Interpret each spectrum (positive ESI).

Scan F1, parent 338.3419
strong (>30%): 69.0707 [C5H9+] 83.0862 [C6H11+] 338.3415 [precursor]
medium (5-30%): 55.0550 [C4H7+] 57.0709 [C4H9+] 71.0863 [C5H11+] 81.0703 [C6H9+] 85.1017 [C6H13+] 95.0859 [C7H11+] 97.1017 [C7H13+] 100.0759 [C5H10NO+] 111.1166 [C8H15+] 114.0916 [C6H12NO+] 121.1014 [C9H13+] 123.1168 [C9H15+] 149.1323 [C11H17+] 303.3053 [C22H39+ (H2O + NH3 lost)] 321.3156 [C22H41O+ (NH3 lost)]
Best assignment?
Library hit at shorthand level: FA 22:1 amide | C22H43NO | [M+H]+. RT = 414 s

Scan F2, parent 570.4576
strong (>30%): 89.0602 [C4H9O2+] 133.0859 [C6H13O3+] 371.2270 570.4570 [precursor]
medium (5-30%): 177.1122 [C8H17O4+]
weak (<5%): 87.0446 [C4H7O2+] 553.4305
Identity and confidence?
Ion C29H64NO9+, likely [M+NH4]+ of C29H60O9; structure open. (p = 0.95). RT = 344 s.
Ranked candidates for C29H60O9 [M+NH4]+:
  CCCCCCCCCCCC(C)OCCOCCOCCOCCOCCOCCOCCOCCO, p=26%
  CCCCCCCCCCCCCOCCOCCOCCOCCOCCOCCOCCOCCO, p=14%
  CCCCCCCCCCC(CC)OCCOCCOCCOCCOCCOCCOCCOCCO (in silico), p=4%
  CCCCCCC(CCCCCC)OCCOCCOCCOCCOCCOCCOCCOCCO (in silico), p=3%
  not listed, p=53%

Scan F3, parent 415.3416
strong (>30%): 69.0706 [C5H9+] 83.0861 [C6H11+] 97.1015 [C7H13+] 107.0858 [C8H11+] 163.1479 [C12H19+] 181.1583 [C12H21O+] 199.1690 [C12H23O2+]
medium (5-30%): 55.0550 [C4H7+] 57.0708 [C4H9+] 71.0862 [C5H11+] 81.0704 [C6H9+] 93.0704 [C7H9+] 95.0857 [C7H11+] 97.0651 [C6H9O+] 111.0808 [C7H11O+] 121.1011 [C9H13+] 125.0963 [C8H13O+] 135.1172 [C10H15+]
Which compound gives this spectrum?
Composition C24H47O5+; not identified further. May be an in-source fragment. (p = 0.95). RT = 363 s

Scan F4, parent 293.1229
strong (>30%): 71.0500 [C4H7O+] 85.0292 [C4H5O2+] 129.0549 [C6H9O3+]
medium (5-30%): 57.0345 [C3H5O+] 69.0343 [C4H5O+] 75.0449 [C3H7O2+] 83.0499 [C5H7O+] 95.0498 [C6H7O+] 111.0446 [C6H7O2+] 147.0654 [C6H11O4+] 153.0550 [C8H9O3+] 171.0653 [C8H11O4+] 201.0759 [C9H13O5+ (C3H8O3 lost)] 239.0913 [C12H15O5+ (3 H2O lost)] 257.1018 [C12H17O6+ (2 H2O lost)] 275.1127 [C12H19O7+ (H2O lost)] 293.1230 [precursor]
weak (<5%): 71.0135 [C3H3O2+]
What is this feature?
Composition C12H21O8+; not identified further. May be an in-source fragment. (p = 1.00). RT = 329 s

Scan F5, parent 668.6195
strong (>30%): 283.2631 [C18H35O2+] 311.2943 [C20H39O2+] 668.6191 [precursor]
medium (5-30%): 57.0707 [C4H9+] 71.0863 [C5H11+] 382.9273
weak (<5%): 85.1018 95.0860 283.2937 382.8858
Best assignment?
Ion formula probably C41H82NO5+. RT = 401 s

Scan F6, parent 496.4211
strong (>30%): 89.0602 133.0858 283.1747
medium (5-30%): 177.1118 479.3942 [C26H55O7+ (NH3 lost)] 496.4214 [precursor]
weak (<5%): 107.0704
Identity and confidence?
Ion C26H58NO7+, likely [M+NH4]+ of C26H54O7; structure open. (p = 0.92). RT = 361 s.
Ranked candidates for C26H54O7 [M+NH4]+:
  3,6,9,12,15,18-Hexaoxadotriacontan-1-ol, CCCCCCCCCCCCCCOCCOCCOCCOCCOCCOCCO, p=30%
  CCCCCCCCCCCCC(C)OCCOCCOCCOCCOCCOCCO (in silico), p=7%
  not listed, p=63%

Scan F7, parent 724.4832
strong (>30%): 71.0499 [C4H7O+] 85.0290 [C4H5O2+] 129.0545 [C6H9O3+] 163.1480 [C12H19+] 181.1584 [C12H21O+] 199.1689 415.3414 [C24H47O5+]
medium (5-30%): 83.0497 [C5H7O+] 83.0860 [C6H11+] 111.0443 [C6H7O2+] 135.1168 [C10H15+] 153.0546 [C8H9O3+] 153.1271 [C10H17O+] 171.1378 [C10H19O2+] 217.1799 [C12H25O3+] 239.0909 293.1217 [C22H15N+•] 397.3298
Which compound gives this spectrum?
Composition C36H70NO13+; not identified further. (p = 1.00). RT = 364 s

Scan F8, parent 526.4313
strong (>30%): 89.0603 133.0860 327.2017 [C14H31O8+]
medium (5-30%): 177.1128 526.4327 [precursor]
Annotation?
Ion C27H60NO8+, likely [M+NH4]+ of C27H56O8; structure open. (p = 0.98). RT = 387 s.
Ranked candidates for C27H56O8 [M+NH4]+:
  CCCCCCCCCCCCCOCCOCCOCCOCCOCCOCCOCCO, p=19%
  CCCCCCCCCCCC(C)OCCOCCOCCOCCOCCOCCOCCO (in silico), p=10%
  not listed, p=71%

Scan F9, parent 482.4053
strong (>30%): 89.0603 133.0861 283.1750 [C12H27O7+]
medium (5-30%): 177.1123 465.3764 482.4072 [precursor]
Which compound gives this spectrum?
Ion C25H56NO7+, likely [M+NH4]+ of C25H52O7; structure open. Class: Organooxygen compounds. (p = 0.92). RT = 415 s.
Ranked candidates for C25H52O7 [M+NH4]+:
  CCCCCCCCCCCCCOCCOCCOCCOCCOCCOCCO, p=28%
  CCCCCCCCCCCC(C)OCCOCCOCCOCCOCCOCCO (in silico), p=6%
  not listed, p=66%

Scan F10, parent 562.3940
strong (>30%): 71.0499 [C4H7O+] 81.0706 [C6H9+] 85.0290 [C4H5O2+] 95.0861 [C7H11+] 137.1324 [C10H17+] 149.1324 [C11H17+] 161.1322 [C12H17+] 167.1430 [C11H19O+] 179.1429 [C12H19O+] 185.1534 [C11H21O2+] 197.1534 [C12H21O2+] 203.1638
medium (5-30%): 69.0707 [C5H9+] 83.0862 [C6H11+] 129.0545 [C6H9O3+] 135.1167 [C10H15+] 171.1378 [C10H19O2+] 399.3091
What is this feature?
Ion C29H56NO9+, likely [M+NH4]+ of C29H52O9; structure open. (p = 1.00). RT = 348 s

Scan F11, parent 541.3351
strong (>30%): 541.3351 [precursor]
medium (5-30%): 211.1306 [C10H20NaO3+] 225.1468 [C11H22NaO3+] 357.1882 [C16H30NaO7+] 395.2771 [C21H40NaO5+]
weak (<5%): 169.0472 [C6H10NaO4+] 187.0575 [C6H12NaO5+] 371.2047 [C17H32NaO7+] 382.9069 382.9459 431.7867 462.3029
Identity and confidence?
Ion C27H50NaO9+, likely [M+Na]+ of C27H50O9; structure open. Class: Fatty Acyls. (p = 0.99). RT = 330 s.
Ranked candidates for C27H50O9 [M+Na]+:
  CCCCCCCCC(CC(=O)OC(CCCCCCC)CC(=O)O)OC1OC(C)C(O)C(O)C1O, p=7%
  CCCCCCCCC(CC(=O)O)OC(=O)CC(CCCCCCC)OC1OC(C)C(O)C(O)C1O (in silico), p=6%
  not listed, p=87%

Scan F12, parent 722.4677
strong (>30%): 71.0499 [C4H7O+] 85.0291 [C4H5O2+] 129.0547 [C6H9O3+] 137.1323 [C10H17+] 163.1482 [C12H19+] 179.1428 [C12H19O+] 181.1586 [C12H21O+] 199.1692 [C12H23O2+] 217.1795 293.1235 [C12H21O8+]
medium (5-30%): 81.0706 [C6H9+] 83.0498 [C5H7O+] 95.0861 [C7H11+] 111.0443 [C6H7O2+] 147.0650 [C6H11O4+] 161.1326 [C12H17+] 197.1538 [C12H21O2+] 413.3252
Annotation?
Ion C36H68NO13+, likely [M+NH4]+ of C36H64O13; structure open. (p = 0.99). RT = 349 s

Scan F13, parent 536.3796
strong (>30%): 69.0707 [C5H9+] 71.0500 [C4H7O+] 85.0291 [C4H5O2+] 135.1170 [C10H15+] 149.1326 [C11H17+] 153.1276 [C10H17O+] 167.1433 [C11H19O+] 171.1381 [C10H19O2+] 185.1537 [C11H21O2+] 373.2951 [C21H41O5+]
medium (5-30%): 83.0863 [C6H11+] 93.0705 [C7H9+] 97.0654 [C6H9O+] 107.0860 [C8H11+] 129.0548 [C6H9O3+] 189.1487 [C10H21O3+] 203.1645 [C11H23O3+] 355.2845 [C21H39O4+]
What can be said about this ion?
Ion C27H54NO9+, likely [M+NH4]+ of C27H50O9; structure open. (p = 1.00). RT = 324 s.
Ranked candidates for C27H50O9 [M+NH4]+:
  CCCCCCCCC(CC(=O)OC(CCCCCCC)CC(=O)O)OC1OC(C)C(O)C(O)C1O, p=7%
  CCCCCCCCC(CC(=O)O)OC(=O)CC(CCCCCCC)OC1OC(C)C(O)C(O)C1O (in silico), p=3%
  not listed, p=90%

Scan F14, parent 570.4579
strong (>30%): 89.0603 [C4H9O2+] 133.0859 [C6H13O3+] 371.2281 [C16H35O9+] 570.4580 [precursor]
medium (5-30%): 177.1118 [C8H17O4+] 382.8964 382.9404
weak (<5%): 71.0861 150.9349 245.9686 380.3513 382.8473 425.4578
What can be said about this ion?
Ion C29H64NO9+, likely [M+NH4]+ of C29H60O9; structure open. (p = 0.93). RT = 412 s.
Ranked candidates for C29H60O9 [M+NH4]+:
  CCCCCCCCCCCC(C)OCCOCCOCCOCCOCCOCCOCCOCCO, p=26%
  CCCCCCCCCCCCCOCCOCCOCCOCCOCCOCCOCCOCCO, p=14%
  CCCCCCCCCCC(CC)OCCOCCOCCOCCOCCOCCOCCOCCO (in silico), p=4%
  CCCCCCC(CCCCCC)OCCOCCOCCOCCOCCOCCOCCOCCO (in silico), p=3%
  not listed, p=53%

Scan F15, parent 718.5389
strong (>30%): 577.5178
medium (5-30%): 57.0707 [C4H9+] 67.0548 [C5H7+] 69.0705 [C5H9+] 71.0861 [C5H11+] 81.0703 [C6H9+] 83.0860 [C6H11+] 85.1016 [C6H13+] 95.0860 [C7H11+] 97.1016 [C7H13+] 109.1014 [C8H13+]
weak (<5%): 55.0551 [C4H7+] 121.1016 239.2350 265.2515
Best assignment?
Fragments are those of a phosphatidylethanolamine. Mass fits PE 34:1, C39H76NO8P, as [M+H]+. Sum composition; the individual chains are not resolved. RT = 417 s

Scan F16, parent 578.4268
strong (>30%): 71.0499 [C4H7O+] 85.0290 [C4H5O2+] 163.1481 [C12H19+] 181.1586 [C12H21O+] 199.1692 [C12H23O2+]
medium (5-30%): 69.0708 [C5H9+] 81.0706 [C6H9+] 83.0862 [C6H11+] 95.0860 [C7H11+] 97.0652 [C6H9O+] 97.1016 [C7H13+] 107.0859 [C8H11+] 121.1013 [C9H13+] 125.0962 [C8H13O+] 129.0547 [C6H9O3+] 217.1796 [C12H25O3+] 397.3315 [C24H45O4+] 415.3413
Best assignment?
Ion C30H60NO9+, likely [M+NH4]+ of C30H56O9; structure open. Class: Fatty Acyls. (p = 1.00). RT = 379 s.
Ranked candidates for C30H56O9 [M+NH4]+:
  CCCCCCCCCC(CC(=O)O)OC(=O)CC(CCCCCCCCC)OC1OC(C)C(O)C(O)C1O, p=27%
  not listed, p=73%

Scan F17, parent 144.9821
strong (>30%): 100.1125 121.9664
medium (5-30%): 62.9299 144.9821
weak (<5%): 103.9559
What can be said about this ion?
No annotation. RT = 414 s

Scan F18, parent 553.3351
strong (>30%): 553.3351 [precursor]
medium (5-30%): 211.1305 [C10H20NaO3+] 357.1889 [C16H30NaO7+] 407.2771 [C22H40NaO5+]
weak (<5%): 127.0367 169.0473 [C6H10NaO4+] 187.0575 [C6H12NaO5+] 510.5160
Identity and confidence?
Ion C28H50NaO9+, likely [M+Na]+ of C28H50O9; structure open. Class: Fatty Acyls. (p = 0.98). RT = 333 s.
Ranked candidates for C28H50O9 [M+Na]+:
  CCCCCCC=CCC(CC(=O)OC(CCCCCCC)CC(=O)O)OC1OC(C)C(O)C(O)C1O, p=12%
  CCCCCCCC=CC(CC(=O)O)OC(=O)CC(CCCCCCC)OC1OC(C)C(O)C(O)C1O (in silico), p=11%
  not listed, p=77%

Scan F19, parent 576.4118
strong (>30%): 71.0500 [C4H7O+] 81.0706 [C6H9+] 85.0292 [C4H5O2+] 95.0862 [C7H11+] 137.1326 [C10H17+] 161.1326 [C12H17+] 163.1483 [C12H19+] 179.1431 [C12H19O+] 181.1589 [C12H21O+] 197.1541 [C12H21O2+] 199.1694 [C12H23O2+] 217.1800 [C12H25O3+]
medium (5-30%): 83.0863 [C6H11+] 97.1018 [C7H13+] 107.0861 [C8H11+] 119.0858 [C9H11+] 135.1171 [C10H15+] 413.3257
Best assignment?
Ion C30H58NO9+, likely [M+NH4]+ of C30H54O9; structure open. (p = 0.99). RT = 365 s

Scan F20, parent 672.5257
strong (>30%): 89.0603 [C4H9O2+] 133.0859 [C6H13O3+] 459.2796 [C20H43O11+] 672.5251 [precursor]
medium (5-30%): 87.0446 [C4H7O2+] 177.1114
What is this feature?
Ion C34H74NO11+, likely [M+NH4]+ of C34H70O11; structure open. Class: Organooxygen compounds. (p = 0.92). RT = 359 s.
Ranked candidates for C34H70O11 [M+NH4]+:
  CCCCCCCCCCCCCCOCCOCCOCCOCCOCCOCCOCCOCCOCCOCCO, p=28%
  CCCCCCCCCCCCC(C)OCCOCCOCCOCCOCCOCCOCCOCCOCCOCCO (in silico), p=5%
  not listed, p=67%

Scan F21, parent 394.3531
strong (>30%): 89.0604 133.0861 195.1228 [C8H19O5+]
medium (5-30%): 107.0704 [C4H11O3+] 151.0965 [C6H15O4+] 377.3263 [C21H45O5+ (NH3 lost)]
weak (<5%): 382.8959 382.9375
What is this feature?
Ion C21H48NO5+, likely [M+NH4]+ of C21H44O5; structure open. (p = 0.98). RT = 341 s.
Ranked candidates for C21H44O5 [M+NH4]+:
  2-[2-[2-(2-tridecoxyethoxy)ethoxy]ethoxy]ethanol, CCCCCCCCCCCCCOCCOCCOCCOCCO, p=13%
  2-[2-[2-(2-tridecan-7-yloxyethoxy)ethoxy]ethoxy]ethanol, CCCCCCC(CCCCCC)OCCOCCOCCOCCO, p=6%
  CCCCCCCCCCCC(C)OCCOCCOCCOCCO (in silico), p=4%
  not listed, p=77%

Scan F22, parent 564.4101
strong (>30%): 71.0499 [C4H7O+] 83.0861 [C6H11+] 85.0289 [C4H5O2+] 149.1323 [C11H17+] 163.1479 [C12H19+] 167.1429 [C11H19O+] 181.1583 [C12H21O+] 185.1534 [C11H21O2+] 199.1689 [C12H23O2+] 401.3260 [C23H45O5+]
medium (5-30%): 69.0706 [C5H9+] 81.0704 [C6H9+] 93.0701 [C7H9+] 95.0857 [C7H11+] 107.0859 [C8H11+] 203.1639 [C11H23O3+] 217.1800 [C12H25O3+] 383.3152 [C23H43O4+]
Best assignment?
Ion C29H58NO9+, likely [M+NH4]+ of C29H54O9; structure open. (p = 1.00). RT = 363 s.
Ranked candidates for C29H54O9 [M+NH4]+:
  CCCCCCCCCC(CC(=O)OC(CCCCCCCC)CC(=O)O)OC1OC(C)C(O)C(O)C1O (in silico), p=7%
  CCCCCCCCCC(CC(=O)O)OC(=O)CC(CCCCCCCC)OC1OC(C)C(O)C(O)C1O (in silico), p=6%
  not listed, p=87%

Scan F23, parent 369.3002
strong (>30%): 69.0708 [C5H9+] 83.0863 [C6H11+] 97.0654 [C6H9O+] 135.1171 [C10H15+] 153.1275 [C10H17O+] 163.1484 [C12H19+] 171.1381 [C10H19O2+] 181.1590 [C12H21O+] 199.1694 [C12H23O2+]
medium (5-30%): 55.0189 [C3H3O+] 55.0552 [C4H7+] 73.0293 [C3H5O2+] 81.0706 [C6H9+] 93.0705 [C7H9+] 95.0863 [C7H11+] 97.1019 [C7H13+] 107.0862 [C8H11+] 109.1016 [C8H13+]
Identity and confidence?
Composition C22H41O4+; not identified further. (p = 0.99). RT = 329 s

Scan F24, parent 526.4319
strong (>30%): 89.0603 133.0860 327.2011 [C14H31O8+]
medium (5-30%): 177.1121 509.4041 526.4310 [precursor]
weak (<5%): 87.0447
Annotation?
Ion C27H60NO8+, likely [M+NH4]+ of C27H56O8; structure open. Class: Organooxygen compounds. (p = 0.99). RT = 342 s.
Ranked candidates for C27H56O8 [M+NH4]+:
  CCCCCCCCCCCCCOCCOCCOCCOCCOCCOCCOCCO, p=19%
  CCCCCCCCCCCC(C)OCCOCCOCCOCCOCCOCCOCCO (in silico), p=10%
  not listed, p=71%

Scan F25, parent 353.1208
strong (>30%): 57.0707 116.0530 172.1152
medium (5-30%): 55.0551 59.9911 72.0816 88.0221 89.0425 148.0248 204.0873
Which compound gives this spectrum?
No annotation. RT = 340 s

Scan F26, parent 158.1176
strong (>30%): 86.0971 [C5H12N+ (C3H4O2 lost)] 112.1124 [C7H14N+ (CH2O2 lost)]
medium (5-30%): 56.0504 [C3H6N+] 58.0658 [C3H8N+] 69.0707 [C5H9+ (C3H7NO2 lost)] 70.0660 [C4H8N+ (C4H8O2 lost)] 72.0818 [C4H10N+ (C4H6O2 lost)] 98.0969 [C6H12N+ (C2H4O2 lost)] 102.0551 [C4H8NO2+ (C4H8 lost)] 102.0917 [C5H12NO+ (C3H4O lost)] 130.1227 [C7H16NO+ (CO lost)] 158.1172 [precursor]
weak (<5%): 112.0758
Identity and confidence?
Ion C8H16NO2+, likely [M+H]+ of C8H15NO2; structure open. (p = 0.86). RT = 388 s.
Ranked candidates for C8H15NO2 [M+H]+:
  2-(ethenylamino)-4-methylpentanoic acid, C=CNC(CC(C)C)C(=O)O, p=13%
  2-methyl-4-(2-methylpropyl)-1,3-oxazolidin-5-one, CC(C)CC1NC(C)OC1=O, p=4%
  not listed, p=83%

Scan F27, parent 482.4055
strong (>30%): 89.0603 133.0860 283.1751 [C12H27O7+]
medium (5-30%): 177.1120 465.3791 [C25H53O7+ (NH3 lost)] 482.4070 [precursor]
weak (<5%): 195.1229
Identity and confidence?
Ion C25H56NO7+, likely [M+NH4]+ of C25H52O7; structure open. Class: Organooxygen compounds. (p = 0.92). RT = 340 s.
Ranked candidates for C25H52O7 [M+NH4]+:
  CCCCCCCCCCCCCOCCOCCOCCOCCOCCOCCO, p=28%
  CCCCCCCCCCCC(C)OCCOCCOCCOCCOCCOCCO (in silico), p=6%
  not listed, p=66%

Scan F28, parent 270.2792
strong (>30%): 71.0863 [C5H11+] 158.1540 [C9H20NO+] 270.2791 [precursor]
medium (5-30%): 57.0708 [C4H9+] 159.0679 184.0755 185.0836
weak (<5%): 70.0658 [C4H8N+] 77.1062 89.9065
Which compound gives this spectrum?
Ion C17H36NO+, likely [M+H]+ of C17H35NO; structure open. (p = 0.95). RT = 354 s.
Ranked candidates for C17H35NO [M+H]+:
  N,N-bis(2-ethylhexyl)formamide, CCCCC(CC)CN(C=O)CC(CC)CCCC, p=28%
  N,N-dioctylformamide, CCCCCCCCN(C=O)CCCCCCCC, p=6%
  N-octylnonanamide, CCCCCCCCNC(=O)CCCCCCCC, p=4%
  not listed, p=62%

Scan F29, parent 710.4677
strong (>30%): 71.0499 [C4H7O+] 85.0290 [C4H5O2+] 129.0547 [C6H9O3+] 185.1534 [C11H21O2+] 199.1693 [C12H23O2+] 401.3258 [C23H45O5+]
medium (5-30%): 83.0499 [C5H7O+] 83.0863 [C6H11+] 111.0444 [C6H7O2+] 149.1328 [C11H17+] 163.1478 [C12H19+] 167.1429 [C11H19O+] 181.1586 [C12H21O+] 203.1639 [C11H23O3+] 217.1791 239.0913 [C12H15O5+] 293.1225 383.3142
What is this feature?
Ion C35H68NO13+, likely [M+NH4]+ of C35H64O13; structure open. (p = 1.00). RT = 347 s.
Ranked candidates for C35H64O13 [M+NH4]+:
  CCCCCCCCCC(CC(=O)O)OC(=O)CC(CCCCCCCC)OC1OC(C)C(O)C(O)C1OC1OC(C)C(O)C(O)C1O (in silico), p=8%
  CCCCCCCCCC(CC(=O)OC(CCCCCCCC)CC(=O)O)OC1OC(C)C(O)C(O)C1OC1OC(C)C(O)C(O)C1O (in silico), p=3%
  not listed, p=89%

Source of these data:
Organism: Pseudomonas aeruginosa
Instrument: Q Exactive Focus
Preparation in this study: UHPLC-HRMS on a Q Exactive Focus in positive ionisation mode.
Strain: PA14
Genotype: M1 mutant
Method: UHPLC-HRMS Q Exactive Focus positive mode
Data set: PA M1 PA14 dataset workshop material
